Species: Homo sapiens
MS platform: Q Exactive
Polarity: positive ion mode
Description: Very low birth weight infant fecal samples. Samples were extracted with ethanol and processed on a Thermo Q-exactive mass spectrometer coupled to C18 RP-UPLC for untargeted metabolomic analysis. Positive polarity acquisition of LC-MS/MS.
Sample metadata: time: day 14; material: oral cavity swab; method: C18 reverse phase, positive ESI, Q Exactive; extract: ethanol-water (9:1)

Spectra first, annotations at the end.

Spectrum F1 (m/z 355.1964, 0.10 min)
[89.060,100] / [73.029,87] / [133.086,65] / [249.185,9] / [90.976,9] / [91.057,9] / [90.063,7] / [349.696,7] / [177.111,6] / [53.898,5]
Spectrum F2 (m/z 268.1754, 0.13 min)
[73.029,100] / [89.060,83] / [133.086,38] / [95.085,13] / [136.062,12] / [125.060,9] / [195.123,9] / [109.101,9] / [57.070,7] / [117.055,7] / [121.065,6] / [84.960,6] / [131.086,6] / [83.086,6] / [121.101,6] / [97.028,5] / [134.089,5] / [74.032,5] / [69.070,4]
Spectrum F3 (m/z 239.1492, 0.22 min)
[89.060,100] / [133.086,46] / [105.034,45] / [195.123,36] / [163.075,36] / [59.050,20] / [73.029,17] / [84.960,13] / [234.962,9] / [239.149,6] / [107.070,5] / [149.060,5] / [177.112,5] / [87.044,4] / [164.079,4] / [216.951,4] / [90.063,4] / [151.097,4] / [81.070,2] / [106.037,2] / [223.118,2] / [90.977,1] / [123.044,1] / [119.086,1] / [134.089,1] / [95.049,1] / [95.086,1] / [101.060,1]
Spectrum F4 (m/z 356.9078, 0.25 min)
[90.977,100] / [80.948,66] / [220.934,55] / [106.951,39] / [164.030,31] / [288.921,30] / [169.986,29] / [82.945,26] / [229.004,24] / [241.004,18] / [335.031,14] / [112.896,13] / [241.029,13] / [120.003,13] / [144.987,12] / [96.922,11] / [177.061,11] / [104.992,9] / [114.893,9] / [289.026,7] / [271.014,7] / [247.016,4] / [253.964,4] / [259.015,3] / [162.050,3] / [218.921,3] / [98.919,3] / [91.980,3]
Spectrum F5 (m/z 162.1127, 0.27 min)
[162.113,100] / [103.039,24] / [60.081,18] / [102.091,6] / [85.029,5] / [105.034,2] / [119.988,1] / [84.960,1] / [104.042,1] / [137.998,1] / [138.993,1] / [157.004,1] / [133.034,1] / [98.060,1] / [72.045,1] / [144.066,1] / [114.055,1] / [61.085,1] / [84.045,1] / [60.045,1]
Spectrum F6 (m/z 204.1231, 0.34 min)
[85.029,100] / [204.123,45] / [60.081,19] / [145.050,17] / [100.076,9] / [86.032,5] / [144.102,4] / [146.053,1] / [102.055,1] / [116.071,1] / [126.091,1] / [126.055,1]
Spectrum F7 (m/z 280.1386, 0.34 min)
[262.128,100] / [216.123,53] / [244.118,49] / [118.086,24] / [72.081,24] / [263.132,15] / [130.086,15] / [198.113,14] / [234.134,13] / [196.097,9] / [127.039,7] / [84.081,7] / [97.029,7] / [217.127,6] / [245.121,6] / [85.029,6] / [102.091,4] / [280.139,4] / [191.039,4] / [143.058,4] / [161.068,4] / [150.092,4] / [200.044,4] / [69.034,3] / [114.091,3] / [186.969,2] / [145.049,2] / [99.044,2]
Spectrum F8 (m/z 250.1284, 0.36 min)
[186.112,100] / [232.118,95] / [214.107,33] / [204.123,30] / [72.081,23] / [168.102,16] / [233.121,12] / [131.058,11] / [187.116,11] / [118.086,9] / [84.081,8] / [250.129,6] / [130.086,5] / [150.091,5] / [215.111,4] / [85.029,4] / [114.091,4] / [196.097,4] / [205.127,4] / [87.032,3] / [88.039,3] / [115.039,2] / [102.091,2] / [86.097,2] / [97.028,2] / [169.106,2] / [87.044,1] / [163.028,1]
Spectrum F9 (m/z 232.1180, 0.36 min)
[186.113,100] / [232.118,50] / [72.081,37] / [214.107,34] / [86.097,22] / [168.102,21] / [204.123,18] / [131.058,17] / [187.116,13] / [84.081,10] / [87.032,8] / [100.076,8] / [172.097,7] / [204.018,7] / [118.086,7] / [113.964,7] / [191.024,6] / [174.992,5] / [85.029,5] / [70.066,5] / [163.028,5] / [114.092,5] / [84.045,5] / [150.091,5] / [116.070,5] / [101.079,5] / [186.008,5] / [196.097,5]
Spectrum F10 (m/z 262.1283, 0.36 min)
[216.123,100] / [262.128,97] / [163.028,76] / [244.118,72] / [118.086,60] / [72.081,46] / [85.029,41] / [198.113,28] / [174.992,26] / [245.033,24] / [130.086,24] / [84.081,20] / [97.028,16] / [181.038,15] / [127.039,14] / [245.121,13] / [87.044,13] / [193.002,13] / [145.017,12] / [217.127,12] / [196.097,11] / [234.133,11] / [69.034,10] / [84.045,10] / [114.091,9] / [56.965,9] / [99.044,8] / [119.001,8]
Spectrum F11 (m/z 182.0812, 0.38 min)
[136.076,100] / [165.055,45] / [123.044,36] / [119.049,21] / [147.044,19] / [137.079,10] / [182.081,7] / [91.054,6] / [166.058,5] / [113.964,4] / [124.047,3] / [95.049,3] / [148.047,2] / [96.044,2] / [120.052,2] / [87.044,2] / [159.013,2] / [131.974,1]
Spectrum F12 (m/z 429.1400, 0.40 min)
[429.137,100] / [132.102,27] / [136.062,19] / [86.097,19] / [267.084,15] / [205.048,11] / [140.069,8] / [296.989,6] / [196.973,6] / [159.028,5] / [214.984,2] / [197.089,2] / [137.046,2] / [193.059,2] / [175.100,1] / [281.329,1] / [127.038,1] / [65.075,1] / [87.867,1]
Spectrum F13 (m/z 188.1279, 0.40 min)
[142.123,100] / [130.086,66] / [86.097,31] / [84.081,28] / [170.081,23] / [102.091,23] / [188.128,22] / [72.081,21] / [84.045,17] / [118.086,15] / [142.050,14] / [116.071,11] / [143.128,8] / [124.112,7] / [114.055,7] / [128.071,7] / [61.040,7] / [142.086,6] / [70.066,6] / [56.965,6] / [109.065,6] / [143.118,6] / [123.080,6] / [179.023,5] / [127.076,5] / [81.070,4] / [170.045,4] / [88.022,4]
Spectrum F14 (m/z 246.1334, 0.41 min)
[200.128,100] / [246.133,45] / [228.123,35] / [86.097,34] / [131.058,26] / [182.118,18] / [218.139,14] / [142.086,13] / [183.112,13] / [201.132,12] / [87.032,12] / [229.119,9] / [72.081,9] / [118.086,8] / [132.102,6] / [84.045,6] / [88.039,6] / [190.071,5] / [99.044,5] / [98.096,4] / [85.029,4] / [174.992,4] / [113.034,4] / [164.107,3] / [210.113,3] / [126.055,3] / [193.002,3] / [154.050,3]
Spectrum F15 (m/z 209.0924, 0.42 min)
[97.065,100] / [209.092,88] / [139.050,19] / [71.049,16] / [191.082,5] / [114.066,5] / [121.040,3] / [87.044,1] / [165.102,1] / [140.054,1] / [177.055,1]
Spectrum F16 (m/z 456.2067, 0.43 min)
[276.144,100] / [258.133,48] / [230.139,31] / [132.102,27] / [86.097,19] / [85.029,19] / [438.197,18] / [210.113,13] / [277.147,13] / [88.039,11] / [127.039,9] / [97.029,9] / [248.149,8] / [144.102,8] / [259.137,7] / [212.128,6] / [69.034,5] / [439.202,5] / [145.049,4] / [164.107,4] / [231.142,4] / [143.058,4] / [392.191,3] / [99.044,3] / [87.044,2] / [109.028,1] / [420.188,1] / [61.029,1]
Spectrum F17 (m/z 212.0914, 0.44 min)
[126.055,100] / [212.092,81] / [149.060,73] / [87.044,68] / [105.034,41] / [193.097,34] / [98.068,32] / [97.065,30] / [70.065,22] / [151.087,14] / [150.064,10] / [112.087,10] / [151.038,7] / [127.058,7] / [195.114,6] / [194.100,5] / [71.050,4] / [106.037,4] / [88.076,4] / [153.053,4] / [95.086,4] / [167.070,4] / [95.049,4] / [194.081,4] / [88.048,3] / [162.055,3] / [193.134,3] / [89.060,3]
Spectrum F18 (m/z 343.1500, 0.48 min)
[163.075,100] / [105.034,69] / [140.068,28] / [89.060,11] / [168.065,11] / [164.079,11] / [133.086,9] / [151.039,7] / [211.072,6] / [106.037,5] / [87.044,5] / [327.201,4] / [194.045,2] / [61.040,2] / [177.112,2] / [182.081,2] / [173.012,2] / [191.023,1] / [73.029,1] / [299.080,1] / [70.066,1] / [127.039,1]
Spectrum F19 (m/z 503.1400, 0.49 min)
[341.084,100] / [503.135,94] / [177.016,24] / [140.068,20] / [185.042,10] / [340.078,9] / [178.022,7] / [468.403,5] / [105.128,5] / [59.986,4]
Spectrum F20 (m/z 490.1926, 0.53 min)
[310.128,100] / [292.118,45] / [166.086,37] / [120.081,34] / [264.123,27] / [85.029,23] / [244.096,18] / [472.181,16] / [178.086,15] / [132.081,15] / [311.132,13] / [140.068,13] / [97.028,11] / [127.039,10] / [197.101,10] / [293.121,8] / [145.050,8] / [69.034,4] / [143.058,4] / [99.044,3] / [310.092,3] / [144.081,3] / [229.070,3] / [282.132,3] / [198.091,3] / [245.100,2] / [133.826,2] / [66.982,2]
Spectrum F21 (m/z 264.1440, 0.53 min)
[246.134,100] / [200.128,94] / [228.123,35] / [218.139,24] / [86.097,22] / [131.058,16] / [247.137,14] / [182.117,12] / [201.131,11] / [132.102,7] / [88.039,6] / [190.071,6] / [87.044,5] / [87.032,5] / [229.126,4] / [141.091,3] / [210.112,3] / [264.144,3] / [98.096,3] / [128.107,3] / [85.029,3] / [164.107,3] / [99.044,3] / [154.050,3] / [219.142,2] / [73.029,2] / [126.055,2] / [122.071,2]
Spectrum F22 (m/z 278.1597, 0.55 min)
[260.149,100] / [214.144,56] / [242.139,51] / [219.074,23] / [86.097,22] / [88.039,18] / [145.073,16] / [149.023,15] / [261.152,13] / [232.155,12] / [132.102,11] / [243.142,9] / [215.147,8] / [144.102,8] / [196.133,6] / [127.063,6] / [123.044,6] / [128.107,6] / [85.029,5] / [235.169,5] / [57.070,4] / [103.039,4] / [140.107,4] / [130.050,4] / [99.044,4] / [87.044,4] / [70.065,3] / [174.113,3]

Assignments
F1 (355.1964): C15H31O9+; most likely C15H30O9 as [M+H]+. No structure assigned.
Fragment ions: 73.029 C3H5O2+; 89.060 C4H9O2+; 133.086 C6H13O3+; 177.111 C8H17O4+
Structure candidates for C15H30O9 [M+H]+, most likely first: O=COCCOCCOCCOCCOCCOCCOCCO (in silico), p=0.22; other, p=0.78
F2 (268.1754): C11H26NO6+; most likely C11H22O6 as [M+NH4]+. No structure assigned.
Fragment ions: 57.070 C4H9+; 69.070 C5H9+; 73.029 C3H5O2+; 83.086 C6H11+; 89.060 C4H9O2+; 95.085 C7H11+; 97.028 C5H5O2+; 109.101 C8H13+; 117.055 C5H9O3+; 121.065 C8H9O+; 121.101 C9H13+; 125.060 C7H9O2+; 131.086 C10H11+; 133.086 C6H13O3+; 195.123 C8H19O5+ loss of C3H7NO
Structure candidates for C11H22O6 [M+NH4]+, most likely first: CCOCCOCCOCCOCCOC=O (in silico), p=0.10; 3-[2-[2-[2-(2-hydroxyethoxy)ethoxy]ethoxy]ethoxy]propanal, O=CCCOCCOCCOCCOCCO, p=0.09; 2-[2-[2-[2-(oxiran-2-ylmethoxy)ethoxy]ethoxy]ethoxy]ethanol, OCCOCCOCCOCCOCC1CO1, p=0.04; other, p=0.77
F3 (239.1492): Ion formula C10H23O6+; adduct and structure open. May be an in-source fragment.
Fragment ions: 59.050 C3H7O+; 73.029 C3H5O2+; 87.044 C4H7O2+; 89.060 C4H9O2+; 105.034 C7H5O+; 107.070 C4H11O3+; 133.086 C6H13O3+; 177.112 C8H17O4+ loss of C2H6O2; 195.123 C8H19O5+ loss of C2H4O; 239.149 C10H23O6+ precursor
F4 (356.9078): Unassigned.
F5 (162.1127): Ion formula C7H16NO3+; adduct and structure open.
Fragment ions: 60.081 C3H10N+; 85.029 C4H5O2+ loss of C3H11NO; 102.091 C5H12NO+ loss of C2H4O2; 103.039 C4H7O3+ loss of C3H9N; 162.113 C7H16NO3+ precursor
F6 (204.1231): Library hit: Acetylcarnitine; C9H18NO4; [M]+; CC(=O)OC(CC(=O)O)C[N+](C)(C)C. Lipid shorthand: CAR 2:0. Possibly an in-source product of F8.
Fragment ions: 60.081 C3H10N+ protonated trimethylamine; 85.029 C4H5O2+ acylcarnitine marker; 144.102 C7H14NO2+ loss of C2H4O2; 145.050 C6H9O4+ loss of C3H9N; 204.123 C9H18NO4+ precursor
F7 (280.1386): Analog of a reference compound (CC(C)CC(NC(C=O)C(O)C(O)C(O)CO)C(=O)O); mass difference -14.0157, -CH2. Formula C11H21NO7, [M+H]+. The scaffold is a hypothesis.
Fragment ions: 72.081 C4H10N+; 85.029 C4H5O2+; 97.029 C5H5O2+; 99.044 C5H7O2+; 114.091 C6H12NO+; 118.086 C5H12NO2+; 127.039 C6H7O3+; 150.092 C9H12NO+; 196.097 C10H14NO3+ loss of CH8O4; 198.113 C10H16NO3+ loss of CH6O4; 216.123 C10H18NO4+ loss of CH2O2 + H2O; 234.134 C10H20NO5+ loss of CH2O2; 244.118 C11H18NO5+ loss of 2 H2O; 262.128 C11H20NO6+ loss of H2O; 280.139 C11H22NO7+ precursor
F8 (250.1284): C10H20NO6+; most likely C10H19NO6 as [M+H]+. No structure assigned. Class: Carboxylic acids and derivatives.
Fragment ions: 72.081 C4H10N+; 84.081 C5H10N+; 85.029 C4H5O2+; 114.091 C6H12NO+; 118.086 C5H12NO2+; 130.086 C6H12NO2+; 150.091 C9H12NO+; 168.102 C9H14NO2+ loss of CH6O4; 186.112 C9H16NO3+ loss of CH2O2 + H2O; 204.123 C9H18NO4+ loss of CH2O2; 214.107 C10H16NO4+ loss of 2 H2O; 232.118 C10H18NO5+ loss of H2O; 250.129 C10H20NO6+ precursor
Structure candidates for C10H19NO6 [M+H]+, most likely first: CC(C)C(NCC1(O)OCC(O)C1O)C(=O)O (in silico), p=0.14; CC(C)C(NCC(=O)C(O)C(O)CO)C(=O)O, p=0.13; O=C(O)CCCCNCC1(O)OCC(O)C1O, p=0.04; other, p=0.69
F9 (232.1180): Ion formula C10H18NO5+; adduct and structure open. Class: Carboxylic acids and derivatives.
Fragment ions: 70.066 C4H8N+; 72.081 C4H10N+; 84.045 C4H6NO+; 84.081 C5H10N+; 85.029 C4H5O2+; 86.097 C5H12N+; 100.076 C5H10NO+; 114.092 C6H12NO+; 116.070 C5H10NO2+; 118.086 C5H12NO2+; 150.091 C9H12NO+ loss of CH6O4; 168.102 C9H14NO2+ loss of CH2O2 + H2O; 172.097 C8H14NO3+ loss of C2H4O2; 186.113 C9H16NO3+ loss of CH2O2; 196.097 C10H14NO3+ loss of 2 H2O; 204.123 C9H18NO4+ loss of CO; 214.107 C10H16NO4+ loss of H2O; 232.118 C10H18NO5+ precursor
F10 (262.1283): Level 3: CAR 4:1;O2 | C11H19NO6 | [M+H]+. Possibly an in-source product of F7.
Fragment ions: 69.034 C4H5O+; 72.081 C4H10N+; 84.045 C4H6NO+; 84.081 C5H10N+; 85.029 C4H5O2+; 87.044 C4H7O2+; 97.028 C5H5O2+; 99.044 C5H7O2+; 114.091 C6H12NO+; 118.086 C5H12NO2+; 127.039 C6H7O3+; 130.086 C6H12NO2+; 196.097 C10H14NO3+ loss of CH6O3; 198.113 C10H16NO3+ loss of CH2O2 + H2O; 216.123 C10H18NO4+ loss of CH2O2; 234.133 C10H20NO5+ loss of CO; 244.118 C11H18NO5+ loss of H2O; 262.128 C11H20NO6+ precursor
F11 (182.0812): Level 2: Tyrosine | C9H11NO3 | [M+H]+ | NC(Cc1ccc(O)cc1)C(=O)O.
Fragment ions: 91.054 C7H7+ loss of C2H5NO3; 95.049 C6H7O+ loss of C3H5NO2; 119.049 C8H7O+ loss of CH5NO2; 123.044 C7H7O2+ loss of C2H5NO; 136.076 C8H10NO+ loss of CH2O2; 147.044 C9H7O2+ loss of H2O + NH3; 165.055 C9H9O3+ loss of NH3; 182.081 C9H12NO3+ precursor
F12 (429.1400): No confident match or formula.
F13 (188.1279): C9H18NO3+; most likely C9H17NO3 as [M+H]+. No structure assigned. Class: Carboxylic acids and derivatives.
Fragment ions: 70.066 C4H8N+; 72.081 C4H10N+; 81.070 C6H9+; 84.045 C4H6NO+; 84.081 C5H10N+; 86.097 C5H12N+; 102.091 C5H12NO+ loss of C4H6O2; 109.065 C7H9O+ loss of C2H9NO2; 114.055 C5H8NO2+ loss of C4H10O; 116.071 C5H10NO2+ loss of C4H8O; 118.086 C5H12NO2+ loss of C4H6O; 123.080 C8H11O+ loss of CH7NO2; 124.112 C8H14N+ loss of CH2O2 + H2O; 127.076 C7H11O2+ loss of C2H7NO; 128.071 C6H10NO2+ loss of C3H8O; 130.086 C6H12NO2+ loss of C3H6O; 142.086 C7H12NO2+ loss of C2H6O; 142.123 C8H16NO+ loss of CH2O2; 188.128 C9H18NO3+ precursor
Structure candidates for C9H17NO3 [M+H]+, most likely first: 3-methyl-2-(3-oxobutylamino)butanoic acid, CC(=O)CCNC(C(=O)O)C(C)C, p=0.43; CC(=O)CC(C)NC(C)(C)C(=O)O, p=0.06; CCC(NC(C)CC(C)=O)C(=O)O (in silico), p=0.03; other, p=0.48
F14 (246.1334): Ion formula C11H20NO5+; adduct and structure open. Class: Carboxylic acids and derivatives.
Fragment ions: 72.081 C4H10N+; 84.045 C4H6NO+; 85.029 C4H5O2+; 86.097 C5H12N+; 88.039 C3H6NO2+; 98.096 C6H12N+; 99.044 C5H7O2+; 118.086 C5H12NO2+; 132.102 C6H14NO2+; 142.086 C7H12NO2+; 182.118 C10H16NO2+ loss of CH2O2 + H2O; 190.071 C7H12NO5+ loss of C4H8; 200.128 C10H18NO3+ loss of CH2O2; 218.139 C10H20NO4+ loss of CO; 228.123 C11H18NO4+ loss of H2O; 246.133 C11H20NO5+ precursor
F15 (209.0924): Ion formula C10H13N2O3+; adduct and structure open.
Fragment ions: 71.049 C4H7O+; 97.065 C6H9O+; 139.050 C6H7N2O2+ loss of C4H6O; 191.082 C10H11N2O2+ loss of H2O; 209.092 C10H13N2O3+ precursor
F16 (456.2067): C18H34NO12+; most likely C18H33NO12 as [M+H]+. No structure assigned.
Fragment ions: 69.034 C4H5O+; 85.029 C4H5O2+; 86.097 C5H12N+; 88.039 C3H6NO2+; 97.029 C5H5O2+; 127.039 C6H7O3+; 132.102 C6H14NO2+; 144.102 C7H14NO2+; 145.049 C6H9O4+; 210.113 C11H16NO3+; 212.128 C11H18NO3+; 230.139 C11H20NO4+; 248.149 C11H22NO5+; 258.133 C12H20NO5+; 276.144 C12H22NO6+; 438.197 C18H32NO11+ loss of H2O
Structure candidates for C18H33NO12 [M+H]+, most likely first: CC(C)CC(NCC1(O)OCC(O)C(OC2OC(CO)C(O)C(O)C2O)C1O)C(=O)O, p=0.23; CC(C)CC(NCC1(O)OC(CO)C(OC2OC(CO)C(O)C(O)C2O)C1O)C(=O)O, p=0.13; other, p=0.64
F17 (212.0914): Ion formula C10H14NO4+; adduct and structure open.
Fragment ions: 70.065 C4H8N+; 71.050 C4H7O+; 87.044 C4H7O2+; 88.076 C4H10NO+; 95.086 C7H11+; 97.065 C6H9O+; 105.034 C7H5O+; 126.055 C6H8NO2+ loss of C4H6O2; 149.060 C9H9O2+ loss of CH5NO2; 212.092 C10H14NO4+ precursor
Structure candidates for C10H13NO4 [M+H]+, most likely first: 4-(3-hydroxy-2-methyl-4-oxo-1-pyridinyl)butanoic acid, Cc1c(O)c(=O)ccn1CCCC(=O)O, p=0.26; other, p=0.74
F18 (343.1500): Unknown.
F19 (503.1400): C19H28NaO14+; most likely C19H28O14 as [M+Na]+. No structure assigned.
Fragment ions: 177.016 C7H6NaO4+; 185.042 C6H10NaO5+; 341.084 C13H18NaO9+; 503.135 C19H28NaO14+ precursor
Structure candidates for C19H28O14 [M+Na]+, most likely first: COc1cc(O)cc(OC2OC(CO)C(O)C(O)C2O)c1OC1OC(CO)C(O)C(O)C1O (in silico), p=0.11; COc1c(OC2OC(CO)C(O)C(O)C2O)ccc(OC2OC(CO)C(O)C(O)C2O)c1O (in silico), p=0.04; COc1cc(OC2OC(CO)C(O)C(O)C2O)cc(O)c1OC1OC(CO)C(O)C(O)C1O (in silico), p=0.04; other, p=0.81
F20 (490.1926): C21H32NO12+; most likely C21H31NO12 as [M+H]+. No structure assigned.
Fragment ions: 69.034 C4H5O+; 85.029 C4H5O2+; 97.028 C5H5O2+; 120.081 C8H10N+; 127.039 C6H7O3+; 132.081 C9H10N+; 145.050 C6H9O4+; 166.086 C9H12NO2+; 178.086 C10H12NO2+; 197.101 C7H17O6+; 244.096 C14H14NO3+; 264.123 C14H18NO4+; 292.118 C15H18NO5+; 310.128 C15H20NO6+; 472.181 C21H30NO11+ loss of H2O
Structure candidates for C21H31NO12 [M+H]+, most likely first: O=C(O)C(Cc1ccccc1)NCC1(O)OCC(O)C(OC2OC(CO)C(O)C(O)C2O)C1O, p=0.24; O=C(O)C(Cc1ccccc1)NCC1(O)OC(CO)C(OC2OC(CO)C(O)C(O)C2O)C1O (in silico), p=0.06; other, p=0.70
F21 (264.1440): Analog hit: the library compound | CC(C)CC(NC(C=O)C(O)C(O)C(O)CO)C(=O)O | [M+H]+ | delta -30.0106 | -CH2O. Formula C11H21NO6, [M+H]+. The link is tentative.
Fragment ions: 85.029 C4H5O2+; 86.097 C5H12N+; 87.044 C4H7O2+; 88.039 C3H6NO2+; 98.096 C6H12N+; 99.044 C5H7O2+; 126.055 C6H8NO2+; 128.107 C7H14NO+; 132.102 C6H14NO2+; 164.107 C10H14NO+; 182.117 C10H16NO2+ loss of CH6O4; 190.071 C7H12NO5+ loss of C4H10O; 200.128 C10H18NO3+ loss of CH2O2 + H2O; 210.112 C11H16NO3+ loss of 3 H2O; 218.139 C10H20NO4+ loss of CH2O2; 228.123 C11H18NO4+ loss of 2 H2O; 246.134 C11H20NO5+ loss of H2O; 264.144 C11H22NO6+ precursor
F22 (278.1597): C12H24NO6+; most likely C12H23NO6 as [M+H]+. No structure assigned.
Fragment ions: 57.070 C4H9+; 85.029 C4H5O2+; 86.097 C5H12N+; 88.039 C3H6NO2+; 123.044 C7H7O2+; 128.107 C7H14NO+; 132.102 C6H14NO2+; 144.102 C7H14NO2+; 149.023 C8H5O3+; 196.133 C11H18NO2+ loss of CH6O4; 214.144 C11H20NO3+ loss of CH2O2 + H2O; 232.155 C11H22NO4+ loss of CH2O2; 242.139 C12H20NO4+ loss of 2 H2O; 260.149 C12H22NO5+ loss of H2O
